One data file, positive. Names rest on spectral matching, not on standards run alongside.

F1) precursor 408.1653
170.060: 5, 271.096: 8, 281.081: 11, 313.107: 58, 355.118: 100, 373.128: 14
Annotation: Ion C20H26NO8+, likely [M+NH4]+ of C20H22O8; structure open. Estimated probability 0.97. Eluted at 3.2 min.
Candidates for C20H22O8 [M+NH4]+, with the chance of each: COc1cc(CCC(=O)O)cc(-c2cc(CCC(=O)O)cc(OC)c2O)c1O 0.19 | something else 0.81

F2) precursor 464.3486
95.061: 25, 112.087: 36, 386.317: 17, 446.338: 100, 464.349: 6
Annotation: Ion C26H46N3O4+, likely [M+H]+ of C26H45N3O4; structure open. Estimated probability 0.70. Eluted at 3.3 min.

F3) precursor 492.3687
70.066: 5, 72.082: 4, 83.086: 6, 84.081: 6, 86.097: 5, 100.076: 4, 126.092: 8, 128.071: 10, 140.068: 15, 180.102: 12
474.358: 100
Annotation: Main product ions: 474.358 C29H48NO4+, 180.102 C10H14NO2+, 128.071 C6H10NO2+, 126.092 C7H12NO+. Ion formula probably C29H50NO5+. Estimated probability 0.82. Eluted at 3.3 min.

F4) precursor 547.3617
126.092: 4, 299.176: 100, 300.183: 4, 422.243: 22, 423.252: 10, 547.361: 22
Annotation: No annotation. Eluted at 3.7 min.

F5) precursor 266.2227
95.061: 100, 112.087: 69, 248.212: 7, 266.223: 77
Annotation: Fragment formulas: 248.212 C15H26N3+, 112.087 C5H10N3+, 95.061 C5H7N2+. Ion C15H28N3O+, likely [M+H]+ of C15H27N3O; structure open. Class: Fatty Acyls. Estimated probability 1.00. Eluted at 3.7 min.

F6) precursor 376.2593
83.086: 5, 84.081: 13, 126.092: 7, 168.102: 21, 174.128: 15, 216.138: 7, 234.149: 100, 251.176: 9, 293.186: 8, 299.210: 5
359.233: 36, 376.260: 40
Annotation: Assigned ions: 359.233 C21H31N2O3+, 251.176 C14H23N2O2+, 234.149 C14H20NO2+, 174.128 C12H16N+, 168.102 C9H14NO2+, 84.081 C5H10N+. Ion C21H34N3O3+, likely [M+H]+ of C21H33N3O3; structure open. Estimated probability 0.93. Eluted at 3.1 min.

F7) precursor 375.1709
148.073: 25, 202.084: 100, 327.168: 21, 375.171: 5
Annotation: Not annotated. Eluted at 3.8 min.

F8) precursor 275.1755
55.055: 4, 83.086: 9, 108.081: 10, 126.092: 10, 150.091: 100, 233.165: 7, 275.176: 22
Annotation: Ion formula probably C16H23N2O2+. Estimated probability 0.73. Eluted at 3.3 min.

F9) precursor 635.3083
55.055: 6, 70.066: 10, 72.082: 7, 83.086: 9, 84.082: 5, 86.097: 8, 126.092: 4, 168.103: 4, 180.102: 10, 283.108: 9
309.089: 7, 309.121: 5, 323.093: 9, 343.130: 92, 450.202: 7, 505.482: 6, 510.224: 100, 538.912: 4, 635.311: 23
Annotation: Ion C34H43N4O8+, likely [M+H]+ of C34H42N4O8; structure open. Class: Tetrapyrroles and derivatives. Estimated probability 0.93. Eluted at 3.4 min.

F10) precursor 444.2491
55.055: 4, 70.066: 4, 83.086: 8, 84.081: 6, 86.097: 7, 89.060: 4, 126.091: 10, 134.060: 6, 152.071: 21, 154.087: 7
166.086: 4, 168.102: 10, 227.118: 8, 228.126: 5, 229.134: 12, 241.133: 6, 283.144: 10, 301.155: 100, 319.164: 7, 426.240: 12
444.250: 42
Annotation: Fragment formulas: 426.240 C24H32N3O4+, 301.155 C17H21N2O3+, 152.071 C8H10NO2+. Ion C24H34N3O5+, likely [M+H]+ of C24H33N3O5; structure open. Class: Tetrapyrroles and derivatives. Estimated probability 0.88. Eluted at 3.0 min.

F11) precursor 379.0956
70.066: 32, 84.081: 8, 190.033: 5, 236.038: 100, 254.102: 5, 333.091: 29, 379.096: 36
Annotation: Ion C17H19N2O6S+, likely [M+H]+ of C17H18N2O6S; structure open. Class: Carboxylic acids and derivatives. Estimated probability 0.95. Eluted at 3.1 min.

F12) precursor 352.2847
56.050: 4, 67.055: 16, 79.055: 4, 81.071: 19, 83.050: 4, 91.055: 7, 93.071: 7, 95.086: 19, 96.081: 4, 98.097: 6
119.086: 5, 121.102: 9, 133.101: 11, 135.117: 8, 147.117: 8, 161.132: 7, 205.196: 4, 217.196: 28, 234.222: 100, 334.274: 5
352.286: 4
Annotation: Main product ions: 234.222 C16H28N+, 217.196 C16H25+, 95.086 C7H11+, 81.071 C6H9+. Ion C21H38NO3+, likely [M+H]+ of C21H37NO3; structure open. Estimated probability 0.82. Eluted at 3.7 min.

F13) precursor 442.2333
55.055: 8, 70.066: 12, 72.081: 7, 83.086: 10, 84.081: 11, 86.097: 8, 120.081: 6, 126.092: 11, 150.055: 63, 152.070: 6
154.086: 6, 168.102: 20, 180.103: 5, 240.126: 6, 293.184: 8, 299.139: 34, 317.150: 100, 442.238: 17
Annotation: Fragments: 317.150 C17H21N2O4+, 299.139 C17H19N2O3+, 168.102 C9H14NO2+, 150.055 C8H8NO2+, 126.092 C7H12NO+, 70.066 C4H8N+. Composition C24H32N3O5+; not identified further. Estimated probability 0.92. Eluted at 3.1 min.

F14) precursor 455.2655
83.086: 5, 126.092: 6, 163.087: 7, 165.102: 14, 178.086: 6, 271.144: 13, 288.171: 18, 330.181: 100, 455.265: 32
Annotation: Composition C25H35N4O4+; not identified further. Estimated probability 0.91. Eluted at 3.3 min.

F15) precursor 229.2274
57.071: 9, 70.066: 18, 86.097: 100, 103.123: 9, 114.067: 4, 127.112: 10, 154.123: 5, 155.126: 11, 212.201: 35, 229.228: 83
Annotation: The precursor loses H3N (ammonia) to 212.201. [M+H]+ of C13H28N2O; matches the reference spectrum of O=C(CCCCCCC)NCCCCCN. Eluted at 3.2 min.

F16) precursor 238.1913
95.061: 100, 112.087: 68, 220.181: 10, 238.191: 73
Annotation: Assigned ions: 220.181 C13H22N3+, 112.087 C5H10N3+, 95.061 C5H7N2+. Ion C13H24N3O+, likely [M+H]+ of C13H23N3O; structure open. Class: Fatty Acyls. Estimated probability 0.99. Eluted at 3.0 min.

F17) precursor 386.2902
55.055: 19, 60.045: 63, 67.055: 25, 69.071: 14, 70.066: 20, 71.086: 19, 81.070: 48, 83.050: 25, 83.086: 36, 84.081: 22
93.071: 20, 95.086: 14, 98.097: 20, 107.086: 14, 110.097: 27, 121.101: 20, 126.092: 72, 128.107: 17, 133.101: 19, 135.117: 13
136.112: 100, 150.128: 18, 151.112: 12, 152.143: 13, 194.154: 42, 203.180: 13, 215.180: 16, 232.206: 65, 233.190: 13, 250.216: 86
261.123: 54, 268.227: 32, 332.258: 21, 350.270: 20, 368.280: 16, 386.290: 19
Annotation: Ion C21H40NO5+, likely [M+H]+ of C21H39NO5; structure open. Estimated probability 0.94. Eluted at 3.3 min.

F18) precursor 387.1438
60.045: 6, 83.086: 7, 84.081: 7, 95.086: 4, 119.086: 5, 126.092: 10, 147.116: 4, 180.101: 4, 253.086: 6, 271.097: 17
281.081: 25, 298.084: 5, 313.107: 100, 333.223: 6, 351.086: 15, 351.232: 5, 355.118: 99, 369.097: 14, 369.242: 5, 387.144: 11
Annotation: Composition C21H23O7+; not identified further. Estimated probability 0.98. Eluted at 3.7 min.

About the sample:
Source: Homo sapiens
Instrument: Q Exactive
Extract: methanol-water (1:1)
Material: feces
Method: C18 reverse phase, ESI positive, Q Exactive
Time: visit T3
Treatment: anti-inflammatory diet
Clinical group: rheumatoid arthritis
Title: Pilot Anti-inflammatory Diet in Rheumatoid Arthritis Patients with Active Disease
